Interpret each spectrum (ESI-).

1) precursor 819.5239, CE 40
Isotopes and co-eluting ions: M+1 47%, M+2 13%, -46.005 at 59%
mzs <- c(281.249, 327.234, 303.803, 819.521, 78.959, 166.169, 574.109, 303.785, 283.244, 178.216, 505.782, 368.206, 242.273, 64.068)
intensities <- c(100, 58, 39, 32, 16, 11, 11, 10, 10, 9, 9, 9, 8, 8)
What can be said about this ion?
The ion is C46H76O10P-. Class: Glycerophospholipids. Confidence 1.00. Retention time: 9.9 min.
Assigned peaks: m/z 819.521 precursor; m/z 327.234 C22H31O2-; m/z 283.244 C21H31-; m/z 281.249 C18H33O2-; m/z 78.959 O3P-

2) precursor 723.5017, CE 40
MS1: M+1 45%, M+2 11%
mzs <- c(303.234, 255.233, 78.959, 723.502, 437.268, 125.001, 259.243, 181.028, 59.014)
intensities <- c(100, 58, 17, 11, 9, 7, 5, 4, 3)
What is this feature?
Ion C41H72O8P-, likely [M-H]- of C41H73O8P; structure open. Class: Glycerophospholipids. Confidence 1.00. Retention time: 10.0 min.
Candidates for C41H73O8P [M-H]-, with the chance of each: CCCCCC=CCC=CCC=CCC=CCCCC(=O)OC(COC(=O)CCCCCCCCCCCCCCC)COP(=O)(O)OCC 45%; CCC=CCC=CCC=CCCCCCCCC(=O)OC(COC(=O)CCCCCCCC=CCCCCCCCC)COP(=O)(O)OCC 12%; other 43%
Assigned peaks: m/z 723.502 precursor; m/z 437.268 C21H42O7P-; m/z 303.234 C20H31O2-; m/z 259.243 C19H31-; m/z 255.233 C16H31O2-; m/z 181.028 C5H10O5P-; m/z 125.001 C2H6O4P-; m/z 78.959 O3P-

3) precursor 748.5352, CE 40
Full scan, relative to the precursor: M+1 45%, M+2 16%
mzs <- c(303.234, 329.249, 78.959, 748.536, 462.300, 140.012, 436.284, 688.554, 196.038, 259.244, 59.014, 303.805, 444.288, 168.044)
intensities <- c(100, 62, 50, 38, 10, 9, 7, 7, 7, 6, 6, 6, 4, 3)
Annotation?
Lipid PE O-38:6 (C43H76NO7P, [M-H]-); chains and positions are not fixed. Confidence 0.95. Retention time: 10.0 min.
Assigned peaks: m/z 748.536 precursor; m/z 462.300 C23H45NO6P-; m/z 436.284 C21H43NO6P-; m/z 329.249 C22H33O2-; m/z 303.234 C20H31O2-; m/z 259.244 C19H31-; m/z 196.038 C5H11NO5P-; m/z 140.012 C2H7NO4P-; m/z 78.959 O3P-; m/z 59.014 C2H3O2-

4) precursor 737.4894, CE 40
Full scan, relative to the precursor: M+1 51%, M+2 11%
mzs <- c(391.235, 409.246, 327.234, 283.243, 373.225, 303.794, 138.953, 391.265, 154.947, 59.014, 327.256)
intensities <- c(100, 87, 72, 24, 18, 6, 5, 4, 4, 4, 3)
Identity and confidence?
Unassigned. Retention time: 10.0 min.

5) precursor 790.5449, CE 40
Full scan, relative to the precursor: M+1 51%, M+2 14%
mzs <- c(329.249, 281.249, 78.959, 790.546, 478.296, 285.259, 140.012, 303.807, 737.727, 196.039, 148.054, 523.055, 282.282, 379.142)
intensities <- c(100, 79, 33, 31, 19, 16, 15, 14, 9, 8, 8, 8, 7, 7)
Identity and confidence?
Lipid: PE 18:1_22:5 (C45H78NO8P, [M-H]-). Retention time: 10.0 min.
Assigned peaks: m/z 790.546 precursor; m/z 478.296 C23H45NO7P-; m/z 329.249 C22H33O2-; m/z 285.259 C21H33-; m/z 282.282 C18H36NO-; m/z 281.249 C18H33O2-; m/z 196.039 C5H11NO5P-; m/z 140.012 C2H7NO4P-; m/z 78.959 O3P-

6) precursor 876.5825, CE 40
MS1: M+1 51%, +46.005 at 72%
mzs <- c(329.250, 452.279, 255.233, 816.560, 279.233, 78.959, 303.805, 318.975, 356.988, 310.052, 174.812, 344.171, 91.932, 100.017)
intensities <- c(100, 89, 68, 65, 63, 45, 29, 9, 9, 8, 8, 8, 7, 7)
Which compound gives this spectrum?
Lipid: PC 18:2_22:5 (C48H82NO8P, [M+HCOO]-). Retention time: 10.0 min.
Assigned peaks: m/z 452.279 C21H43NO7P-; m/z 344.171 C16H26NO7-; m/z 329.250 C22H33O2-; m/z 279.233 C18H31O2-; m/z 255.233 C16H31O2-; m/z 78.959 O3P-

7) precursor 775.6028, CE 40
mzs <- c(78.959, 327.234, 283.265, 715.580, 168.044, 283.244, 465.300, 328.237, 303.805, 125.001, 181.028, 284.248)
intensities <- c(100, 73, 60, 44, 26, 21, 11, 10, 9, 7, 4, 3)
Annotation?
Lipid SM 36:1;O2 (C41H83N2O6P, [M+HCOO]-); chains and positions are not fixed. Confidence 0.90. Retention time: 10.0 min.
Assigned peaks: m/z 715.580 C40H80N2O6P- (C2H4O2 lost); m/z 465.300 C23H46O7P-; m/z 327.234 C22H31O2-; m/z 283.265 C18H35O2-; m/z 283.244 C21H31-; m/z 181.028 C5H10O5P-; m/z 168.044 C4H11NO4P-; m/z 125.001 C2H6O4P-; m/z 78.959 O3P-

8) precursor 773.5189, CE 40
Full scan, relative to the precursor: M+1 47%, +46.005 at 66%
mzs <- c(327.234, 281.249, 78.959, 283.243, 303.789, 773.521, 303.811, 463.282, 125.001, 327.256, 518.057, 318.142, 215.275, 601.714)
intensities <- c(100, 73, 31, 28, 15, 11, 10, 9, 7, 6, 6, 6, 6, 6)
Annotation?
Ion C45H74O8P-, likely [M-H]- of C45H75O8P; structure open. Confidence 0.96. Retention time: 10.0 min.
Candidates for C45H75O8P [M-H]-, with the chance of each: CCC=CCC=CCC=CCC=CCC=CCC=CCCC(=O)OC(COC(=O)CCCCCCCC=CCCCCCCCC)COP(=O)(O)OCC 27%; CCC=CCC=CCC=CCC=CCC=CCC=CCCC(=O)OC(COC(=O)CCCCCCCC=CCCCCCCCCC)COP(=O)(O)OC 4%; CCC=CCC=CCC=CCC=CCC=CCC=CCCC(=O)OCC(COP(=O)(O)OCC)OC(=O)CCCCCCCC=CCCCCCCCC (in silico) 4%; CCC=CCC=CCC=CCC=CCC=CCCCC(=O)OC(COC(=O)CCCCCCCCCC=CCC=CCCCCC)COP(=O)(O)OCC 4%; other 61%
Assigned peaks: m/z 773.521 precursor; m/z 463.282 C23H44O7P-; m/z 327.256 C19H35O4-; m/z 327.234 C22H31O2-; m/z 283.243 C21H31-; m/z 281.249 C18H33O2-; m/z 125.001 C2H6O4P-; m/z 78.959 O3P-

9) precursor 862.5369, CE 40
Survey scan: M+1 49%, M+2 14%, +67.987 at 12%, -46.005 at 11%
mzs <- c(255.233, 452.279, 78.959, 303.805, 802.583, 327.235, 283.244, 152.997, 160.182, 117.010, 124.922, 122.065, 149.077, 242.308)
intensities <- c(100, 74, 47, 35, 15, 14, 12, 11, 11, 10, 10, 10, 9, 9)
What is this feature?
Unknown. Retention time: 10.0 min.

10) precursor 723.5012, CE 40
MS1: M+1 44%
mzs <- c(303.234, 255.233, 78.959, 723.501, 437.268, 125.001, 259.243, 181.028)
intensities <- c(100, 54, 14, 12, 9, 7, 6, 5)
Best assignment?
Ion C41H72O8P-, likely [M-H]- of C41H73O8P; structure open. Confidence 1.00. Retention time: 10.0 min.
Candidates for C41H73O8P [M-H]-, with the chance of each: CCCCCC=CCC=CCC=CCC=CCCCC(=O)OC(COC(=O)CCCCCCCCCCCCCCC)COP(=O)(O)OCC 45%; CCC=CCC=CCC=CCCCCCCCC(=O)OC(COC(=O)CCCCCCCC=CCCCCCCCC)COP(=O)(O)OCC 12%; other 43%
Assigned peaks: m/z 723.501 precursor; m/z 437.268 C21H42O7P-; m/z 303.234 C20H31O2-; m/z 259.243 C19H31-; m/z 255.233 C16H31O2-; m/z 181.028 C5H10O5P-; m/z 125.001 C2H6O4P-; m/z 78.959 O3P-

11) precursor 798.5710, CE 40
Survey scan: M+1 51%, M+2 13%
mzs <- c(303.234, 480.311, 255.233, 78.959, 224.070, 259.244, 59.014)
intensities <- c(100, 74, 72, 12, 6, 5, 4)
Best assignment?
No confident match or formula. Retention time: 10.0 min.

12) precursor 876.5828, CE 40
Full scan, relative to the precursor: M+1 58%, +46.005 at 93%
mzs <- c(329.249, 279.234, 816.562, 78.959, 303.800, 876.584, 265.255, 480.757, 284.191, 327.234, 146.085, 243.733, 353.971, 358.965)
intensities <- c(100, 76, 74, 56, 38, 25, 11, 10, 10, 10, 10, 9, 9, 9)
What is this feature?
PC 18:2_22:5, C48H82NO8P, [M+HCOO]-; phosphatidylcholine by its class-specific fragments. Retention time: 10.1 min.
Assigned peaks: m/z 876.584 precursor; m/z 329.249 C22H33O2-; m/z 327.234 C22H31O2-; m/z 279.234 C18H31O2-; m/z 265.255 C18H33O-; m/z 78.959 O3P-

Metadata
Organism: Homo sapiens
Mass spectrometer: Thermo Q Exactive HF-X Orbitrap
Preparation in this study: Cells extracted with methanol:acetonitrile:water (2:2:1), dried, reconstituted in 50% methanol; UPLC BEH C18, positive and negative ESI, Q Exactive HF-X, full scan 70-1050 m/z with data-dependent MS/MS.
Material: monocytes (cultured cells)
Method: reversed phase C18, negative mode
Treatment: untreated control
This injection: sample source: Cultured cells; chromatography: Reversed phase; ACQUITY UPLC BEH C18 (100 x 2.1mm,1.7um)
Data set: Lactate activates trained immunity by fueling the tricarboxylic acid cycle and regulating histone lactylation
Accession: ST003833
